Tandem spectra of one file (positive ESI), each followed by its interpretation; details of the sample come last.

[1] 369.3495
95.085 (73, C7H11+), 109.101 (93, C8H13+), 123.117 (53, C9H15+), 135.117 (145, C10H15+), 147.117 (170, C11H15+), 149.132 (97, C11H17+), 161.132 (211, C12H17+), 163.148 (51, C12H19+), 175.148 (99, C13H19+), 189.164 (66, C14H21+), 203.179 (55, C15H23+), 215.179 (82, C16H23+), 233.226 (53, C17H29+), 243.210 (73, C18H27+), 257.226 (68, C19H29+), 259.241 (77, C19H31+), 287.273 (53, C21H35+ loss of C6H10), 369.351 (999, C27H45+ (precursor))
Ion formula C27H45+; adduct and structure open. Likely class: Steroids and steroid derivatives. RT 25.6 min.

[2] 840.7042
93.069 (325, C7H9+), 95.085 (624, C7H11+), 105.069 (290, C8H9+), 107.085 (278, C8H11+), 109.101 (437, C8H13+), 119.085 (315, C9H11+), 121.101 (540, C9H13+), 133.101 (282, C10H13+), 135.117 (378, C10H15+), 161.132 (444, C12H17+), 337.273 (380, C21H37O3+), 519.440 (458, C33H59O4+), 543.440 (657, C35H59O4+), 545.455 (783, C35H61O4+), 547.471 (999, C35H63O4+), 569.455 (367, C37H61O4+), 595.470 (438, C39H63O4+), 597.487 (279, C39H65O4+)
Level 3: TG 50:6 | C53H90O6 | [M+NH4]+. RT 25.7 min.

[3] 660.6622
252.268 (118, C17H34N+), 264.268 (999, C18H34N+), 278.284 (35), 280.299 (103, C19H38N+), 282.279 (188, C18H36NO+), 292.299 (885, C20H38N+), 310.310 (174, C20H40NO+), 320.330 (21), 368.388 (22), 396.420 (23), 642.654 (30), 660.665 (33, C44H86NO2+ (precursor))
[M+H-H2O]+ of Cer 44:1;O2, C44H87NO3 (rule-based lipid annotation). Only the total of carbons and double bonds is known. RT 25.8 min.

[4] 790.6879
95.085 (297, C7H11+), 109.101 (246, C8H13+), 121.101 (170, C9H13+), 123.117 (148, C9H15+), 135.117 (179, C10H15+), 183.174 (116, C12H23O+), 237.221 (156, C16H29O+), 263.237 (151, C18H31O+), 491.410 (155, C31H55O4+), 493.425 (999, C31H57O4+), 494.428 (287), 519.441 (710, C33H59O4+), 520.444 (215), 545.457 (232, C35H61O4+), 547.472 (326, C35H63O4+), 548.476 (104), 573.488 (478, C37H65O4+), 574.491 (182)
Level 3: TG 46:3 | C49H88O6 | [M+NH4]+. Sum composition; the individual chains are not resolved. RT 25.8 min.

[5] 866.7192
93.069 (494, C7H9+), 95.085 (861, C7H11+), 107.085 (421, C8H11+), 109.101 (556, C8H13+), 119.085 (485, C9H11+), 121.101 (750, C9H13+), 133.101 (492, C10H13+), 135.117 (612, C10H15+), 149.132 (455, C11H17+), 161.132 (486, C12H17+), 311.257 (567, C19H35O3+), 545.455 (510, C35H61O4+), 547.471 (685, C35H63O4+), 569.455 (946, C37H61O4+), 571.470 (999, C37H63O4+), 573.487 (851, C37H65O4+), 595.470 (584, C39H63O4+), 599.502 (689, C39H67O4+)
Level 3: TG 52:7 | C55H92O6 | [M+NH4]+. RT 25.9 min.

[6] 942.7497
91.054 (747, C7H7+), 93.069 (534, C7H9+), 95.085 (659, C7H11+), 105.069 (586, C8H9+), 107.085 (432, C8H11+), 117.070 (459, C9H9+), 119.085 (714, C9H11+), 121.101 (536, C9H13+), 131.085 (599, C10H11+), 133.101 (655, C10H13+), 135.117 (400, C10H15+), 145.101 (397, C11H13+), 203.179 (471, C15H23+), 317.208 (469), 337.273 (999, C21H37O3+), 597.487 (443, C39H65O4+), 621.486 (494, C41H65O4+), 623.502 (417, C41H67O4+)
[M+NH4]+ of TG 58:11, C61H96O6 (rule-based lipid annotation). RT 25.9 min.

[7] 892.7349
91.054 (393, C7H7+), 93.069 (458, C7H9+), 95.085 (609, C7H11+), 107.085 (358, C8H11+), 109.101 (380, C8H13+), 119.085 (354, C9H11+), 121.101 (603, C9H13+), 131.085 (337, C10H11+), 133.101 (388, C10H13+), 135.117 (416, C10H15+), 161.132 (324, C12H17+), 163.148 (314, C12H19+), 311.257 (397, C19H35O3+), 337.273 (474, C21H37O3+), 571.471 (550, C37H63O4+), 573.487 (999, C37H65O4+), 595.471 (471, C39H63O4+), 597.487 (741, C39H65O4+)
Level 3: TG 54:8 | C57H94O6 | [M+NH4]+. Sum composition; the individual chains are not resolved. RT 26.0 min.

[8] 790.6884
95.085 (381, C7H11+), 109.101 (299, C8H13+), 121.101 (243, C9H13+), 123.117 (173, C9H15+), 135.117 (172, C10H15+), 163.148 (209, C12H19+), 263.236 (160, C18H31O+), 313.273 (118, C19H37O3+), 491.409 (294, C31H55O4+), 493.424 (999, C31H57O4+), 495.440 (380, C31H59O4+), 517.424 (714, C33H57O4+), 519.440 (534, C33H59O4+), 521.455 (208, C33H61O4+), 545.456 (515, C35H61O4+), 547.471 (347, C35H63O4+), 573.487 (382, C37H65O4+), 575.502 (808, C37H67O4+)
triacylglycerol; TG 46:3; C49H88O6; [M+NH4]+. RT 26.0 min.

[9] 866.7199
91.054 (291, C7H7+), 93.069 (297, C7H9+), 95.085 (588, C7H11+), 107.085 (249, C8H11+), 109.101 (379, C8H13+), 119.085 (265, C9H11+), 121.101 (489, C9H13+), 123.117 (275, C9H15+), 131.085 (257, C10H11+), 133.101 (269, C10H13+), 135.117 (362, C10H15+), 317.208 (999), 521.455 (984, C33H61O4+), 545.456 (286, C35H61O4+), 547.471 (408, C35H63O4+), 569.455 (267, C37H61O4+), 571.470 (294, C37H63O4+), 599.503 (498, C39H67O4+)
Level 3: TG 52:7 | C55H92O6 | [M+NH4]+. Sum composition; the individual chains are not resolved. RT 26.1 min.

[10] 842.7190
93.069 (149, C7H9+), 95.085 (292, C7H11+), 107.085 (140, C8H11+), 109.101 (220, C8H13+), 121.101 (255, C9H13+), 123.117 (158, C9H15+), 135.117 (210, C10H15+), 149.132 (115, C11H17+), 163.148 (119, C12H19+), 261.221 (173, C18H29O+), 263.236 (153, C18H31O+), 337.273 (116, C21H37O3+), 545.456 (737, C35H61O4+), 547.471 (999, C35H63O4+), 571.470 (446, C37H63O4+), 573.487 (134, C37H65O4+), 597.487 (447, C39H65O4+), 599.502 (168, C39H67O4+)
[M+NH4]+ of TG 50:5, C53H92O6 (rule-based lipid annotation). Only the total of carbons and double bonds is known. RT 26.1 min.

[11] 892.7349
91.054 (235, C7H7+), 93.069 (189, C7H9+), 95.085 (371, C7H11+), 105.069 (164, C8H9+), 107.085 (173, C8H11+), 109.101 (213, C8H13+), 119.085 (212, C9H11+), 121.101 (270, C9H13+), 131.085 (195, C10H11+), 133.101 (188, C10H13+), 135.117 (198, C10H15+), 317.208 (999), 318.212 (208), 547.471 (858, C35H63O4+), 573.487 (238, C37H65O4+), 595.470 (234, C39H63O4+), 597.486 (166, C39H65O4+), 647.503 (177, C43H67O4+)
Lipid: TG 54:8 (C57H94O6, [M+NH4]+). RT 26.1 min.

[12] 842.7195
93.069 (344, C7H9+), 95.085 (723, C7H11+), 109.101 (459, C8H13+), 121.101 (567, C9H13+), 123.117 (348, C9H15+), 133.101 (307, C10H13+), 135.117 (492, C10H15+), 161.132 (342, C12H17+), 311.258 (372, C19H35O3+), 521.455 (912, C33H61O4+), 543.440 (309, C35H59O4+), 545.456 (662, C35H61O4+), 547.471 (999, C35H63O4+), 549.487 (958, C35H65O4+), 569.456 (438, C37H61O4+), 571.471 (669, C37H63O4+), 575.503 (311, C37H67O4+), 597.487 (532, C39H65O4+)
Lipid: TG 50:5 (C53H92O6, [M+NH4]+). RT 26.3 min.

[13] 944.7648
91.054 (670, C7H7+), 93.069 (490, C7H9+), 95.085 (794, C7H11+), 105.070 (571, C8H9+), 107.085 (423, C8H11+), 109.101 (424, C8H13+), 119.085 (739, C9H11+), 121.101 (563, C9H13+), 131.085 (479, C10H11+), 133.101 (693, C10H13+), 135.117 (367, C10H15+), 147.117 (454, C11H15+), 203.179 (792, C15H23+), 263.236 (369, C18H31O+), 337.273 (999, C21H37O3+), 599.503 (952, C39H67O4+), 623.502 (928, C41H67O4+), 647.503 (558, C43H67O4+)
triacylglycerol; TG 58:10; C61H98O6; [M+NH4]+. Only the total of carbons and double bonds is known. RT 26.3 min.

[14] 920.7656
91.054 (245, C7H7+), 93.069 (198, C7H9+), 95.085 (387, C7H11+), 105.070 (186, C8H9+), 107.085 (161, C8H11+), 109.101 (242, C8H13+), 119.085 (251, C9H11+), 121.101 (249, C9H13+), 123.117 (158, C9H15+), 131.085 (184, C10H11+), 133.101 (263, C10H13+), 135.117 (176, C10H15+), 147.117 (158, C11H15+), 203.179 (289, C15H23+), 263.237 (254, C18H31O+), 337.273 (476, C21H37O3+), 599.503 (999, C39H67O4+), 623.503 (463, C41H67O4+)
triacylglycerol; TG 56:8; C59H98O6; [M+NH4]+. RT 26.5 min.

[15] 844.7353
95.085 (198, C7H11+), 97.101 (60, C7H13+), 109.101 (139, C8H13+), 121.101 (111, C9H13+), 123.116 (109, C9H15+), 135.117 (104, C10H15+), 137.132 (63, C10H17+), 149.132 (57, C11H17+), 211.205 (63, C14H27O+), 237.221 (58, C16H29O+), 263.236 (145, C18H31O+), 545.455 (134, C35H61O4+), 547.471 (999, C35H63O4+), 549.487 (194, C35H65O4+), 571.470 (117, C37H63O4+), 573.486 (370, C37H65O4+), 599.502 (449, C39H67O4+), 601.517 (52, C39H69O4+)
triacylglycerol; TG 50:4; C53H94O6; [M+NH4]+. Sum composition; the individual chains are not resolved. RT 26.6 min.

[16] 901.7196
95.085 (15, C7H11+), 109.101 (12, C8H13+), 121.101 (10, C9H13+), 135.116 (9, C10H15+), 263.236 (16, C18H31O+), 301.212 (8), 303.229 (11, C18H32NaO2+), 597.487 (47, C39H65O4+), 599.502 (146, C39H67O4+), 600.505 (19), 601.518 (53), 619.468 (70), 620.471 (9), 621.484 (207), 622.487 (28), 623.500 (61), 624.501 (9), 901.723 (999, C57H98NaO6+ (precursor))
Likely formula C57H98O6 ([M+Na]+, ion C57H98NaO6+). Likely class: Glycerolipids. RT 26.7 min.

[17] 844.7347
93.069 (140, C7H9+), 95.085 (280, C7H11+), 109.101 (178, C8H13+), 121.101 (243, C9H13+), 123.117 (133, C9H15+), 135.117 (198, C10H15+), 163.148 (162, C12H19+), 237.221 (134, C16H29O+), 243.210 (165, C18H27+), 311.258 (156, C19H35O3+), 313.273 (154, C19H37O3+), 545.456 (224, C35H61O4+), 547.471 (400, C35H63O4+), 549.487 (999, C35H65O4+), 571.471 (477, C37H63O4+), 573.487 (456, C37H65O4+), 575.502 (168, C37H67O4+), 599.503 (247, C39H67O4+)
Level 3: TG 50:4 | C53H94O6 | [M+NH4]+. Sum composition; the individual chains are not resolved. RT 26.7 min.

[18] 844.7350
95.085 (397, C7H11+), 109.101 (271, C8H13+), 121.101 (226, C9H13+), 123.117 (199, C9H15+), 135.117 (186, C10H15+), 203.179 (176, C15H23+), 239.237 (178, C16H31O+), 265.252 (170, C18H33O+), 313.273 (329, C19H37O3+), 523.471 (669, C33H63O4+), 545.456 (431, C35H61O4+), 547.471 (291, C35H63O4+), 549.487 (223, C35H65O4+), 571.471 (754, C37H63O4+), 573.487 (199, C37H65O4+), 575.502 (224, C37H67O4+), 577.518 (999, C37H69O4+), 599.502 (223, C39H67O4+)
[M+NH4]+ of TG 50:4, C53H94O6 (rule-based lipid annotation). RT 26.9 min.

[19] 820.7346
95.085 (170, C7H11+), 97.101 (77, C7H13+), 109.101 (139, C8H13+), 111.116 (69, C8H15+), 121.101 (126, C9H13+), 123.117 (80, C9H15+), 135.117 (129, C10H15+), 137.132 (54, C10H17+), 211.205 (62, C14H27O+), 219.210 (53, C16H27+), 237.221 (152, C16H29O+), 265.252 (129, C18H33O+), 521.455 (971, C33H61O4+), 547.471 (445, C35H63O4+), 549.487 (999, C35H65O4+), 575.502 (553, C37H67O4+), 577.518 (131, C37H69O4+), 603.534 (130, C39H71O4+)
Level 3: TG 48:2 | C51H94O6 | [M+NH4]+. RT 26.9 min.

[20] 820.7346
521.417 (999, C32H57O5+), 547.467 (433), 549.448 (839, C34H61O5+), 575.469 (521), 577.483 (101, C36H65O5+), 603.503 (127), 803.640 (203)
Likely formula C51H94O6 ([M+NH4]+, ion C51H98NO6+). Likely class: Glycerolipids. RT 26.9 min.

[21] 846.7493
95.085 (104, C7H11+), 97.101 (64, C7H13+), 109.101 (67, C8H13+), 111.116 (42, C8H15+), 121.101 (108, C9H13+), 123.117 (59, C9H15+), 135.117 (117, C10H15+), 137.132 (41, C10H17+), 149.132 (58, C11H17+), 219.210 (54, C16H27+), 237.221 (174, C16H29O+), 265.252 (98, C18H33O+), 311.257 (39), 547.471 (660, C35H63O4+), 549.487 (56, C35H65O4+), 575.502 (999, C37H67O4+), 601.519 (36), 603.534 (42, C39H71O4+)
[M+NH4]+ of TG 50:3, C53H96O6 (rule-based lipid annotation). RT 26.9 min.

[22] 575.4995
93.069 (147, C7H9+), 95.085 (738, C7H11+), 97.101 (207, C7H13+), 107.085 (137, C8H11+), 109.101 (504, C8H13+), 111.117 (87, C8H15+), 121.101 (259, C9H13+), 123.117 (334, C9H15+), 133.101 (83, C10H13+), 135.117 (241, C10H15+), 137.132 (176, C10H17+), 149.132 (151, C11H17+), 151.148 (78, C11H19+), 161.132 (79, C12H17+), 163.148 (97, C12H19+), 239.237 (125, C16H31O+), 263.236 (233, C18H31O+), 575.502 (999, C37H67O4+ (precursor))
Likely formula C37H68O5 ([M+H-H2O]+, ion C37H67O4+). Likely class: Glycerolipids. RT 27.0 min.

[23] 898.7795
95.085 (161, C7H11+), 109.100 (82, C8H13+), 118.875 (59), 155.078 (65), 196.181 (68), 217.982 (62), 263.238 (124), 265.253 (84), 347.419 (57), 515.245 (74), 528.958 (63), 532.564 (63), 576.825 (62), 599.503 (563, C39H67O4+), 601.517 (999, C39H69O4+), 734.333 (62), 736.485 (64)
[M+NH4]+ of TG 54:5, C57H100O6 (rule-based lipid annotation). RT 27.1 min.

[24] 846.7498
95.085 (213, C7H11+), 97.101 (71, C7H13+), 109.101 (153, C8H13+), 111.116 (53, C8H15+), 121.101 (104, C9H13+), 123.117 (114, C9H15+), 135.117 (110, C10H15+), 137.132 (73, C10H17+), 149.132 (65, C11H17+), 237.221 (107, C16H29O+), 239.236 (69, C16H31O+), 263.236 (121, C18H31O+), 265.252 (71, C18H33O+), 547.471 (431, C35H63O4+), 549.487 (999, C35H65O4+), 573.487 (627, C37H65O4+), 575.502 (641, C37H67O4+), 601.518 (323, C39H69O4+)
triacylglycerol; TG 50:3; C53H96O6; [M+NH4]+. RT 27.1 min.

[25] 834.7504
95.085 (300, C7H11+), 97.101 (138, C7H13+), 109.101 (240, C8H13+), 121.101 (176, C9H13+), 123.117 (173, C9H15+), 135.117 (167, C10H15+), 237.221 (130, C16H29O+), 251.236 (96, C17H31O+), 265.252 (142, C18H33O+), 535.471 (999, C34H63O4+), 537.487 (558, C34H65O4+), 547.472 (122, C35H63O4+), 549.487 (576, C35H65O4+), 561.486 (811, C36H65O4+), 563.502 (850, C36H67O4+), 575.502 (849, C37H67O4+), 577.517 (112, C37H69O4+), 589.518 (282, C38H69O4+)
Lipid: TG 49:2 (C52H96O6, [M+NH4]+). RT 27.2 min.

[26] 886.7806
95.085 (643, C7H11+), 97.101 (253, C7H13+), 109.101 (380, C8H13+), 121.101 (262, C9H13+), 123.117 (241, C9H15+), 135.116 (308, C10H15+), 149.132 (183, C11H17+), 263.237 (221, C18H31O+), 265.253 (174, C18H33O+), 587.502 (581, C38H67O4+), 588.505 (671), 589.518 (803, C38H69O4+), 590.522 (999), 599.502 (209, C39H67O4+), 600.506 (332), 601.518 (528, C39H69O4+), 602.521 (619), 870.762 (468, C56H102O6+•)
triacylglycerol; TG 53:4; C56H100O6; [M+NH4]+. Only the total of carbons and double bonds is known. RT 27.2 min.

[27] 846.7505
95.085 (279, C7H11+), 107.085 (90, C8H11+), 109.101 (186, C8H13+), 121.101 (152, C9H13+), 123.117 (152, C9H15+), 135.117 (122, C10H15+), 163.148 (106, C12H19+), 239.236 (169, C16H31O+), 243.210 (93, C18H27+), 261.221 (89, C18H29O+), 313.273 (293, C19H37O3+), 547.471 (292, C35H63O4+), 549.487 (474, C35H65O4+), 551.502 (685, C35H67O4+), 573.487 (999, C37H65O4+), 575.502 (376, C37H67O4+), 577.518 (181, C37H69O4+), 601.517 (137, C39H69O4+)
Level 3: TG 50:3 | C53H96O6 | [M+NH4]+. RT 27.2 min.

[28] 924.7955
91.054 (263, C7H7+), 95.085 (560, C7H11+), 105.069 (246, C8H9+), 109.101 (399, C8H13+), 117.069 (239, C9H9+), 119.085 (276, C9H11+), 121.101 (400, C9H13+), 131.085 (278, C10H11+), 133.101 (246, C10H13+), 135.116 (322, C10H15+), 201.163 (239, C15H21+), 265.252 (377, C18H33O+), 313.252 (263, C22H33O+), 339.289 (554, C21H39O3+), 577.518 (993, C37H69O4+), 603.534 (633, C39H71O4+), 625.517 (999, C41H69O4+), 651.533 (782, C43H71O4+)
triacylglycerol; TG 56:6; C59H102O6; [M+NH4]+. RT 27.3 min.

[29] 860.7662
95.085 (254, C7H11+), 97.101 (80, C7H13+), 109.101 (166, C8H13+), 121.101 (150, C9H13+), 123.117 (122, C9H15+), 135.117 (128, C10H15+), 149.132 (83, C11H17+), 263.237 (121, C18H31O+), 265.252 (120, C18H33O+), 339.289 (104, C21H39O3+), 561.486 (637, C36H65O4+), 563.502 (999, C36H67O4+), 573.487 (113, C37H65O4+), 575.502 (423, C37H67O4+), 587.503 (444, C38H67O4+), 589.518 (144, C38H69O4+), 601.518 (497, C39H69O4+), 603.533 (128, C39H71O4+)
triacylglycerol; TG 51:3; C54H98O6; [M+NH4]+. Only the total of carbons and double bonds is known. RT 27.3 min.

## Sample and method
Organism: Homo sapiens
MS platform: LTQ Velos ETD
Sample: clinical group: undiagnosed disease network participant (proband or relative); method: LC-MS/MS lipidomics, positive mode; material: blood plasma
Study: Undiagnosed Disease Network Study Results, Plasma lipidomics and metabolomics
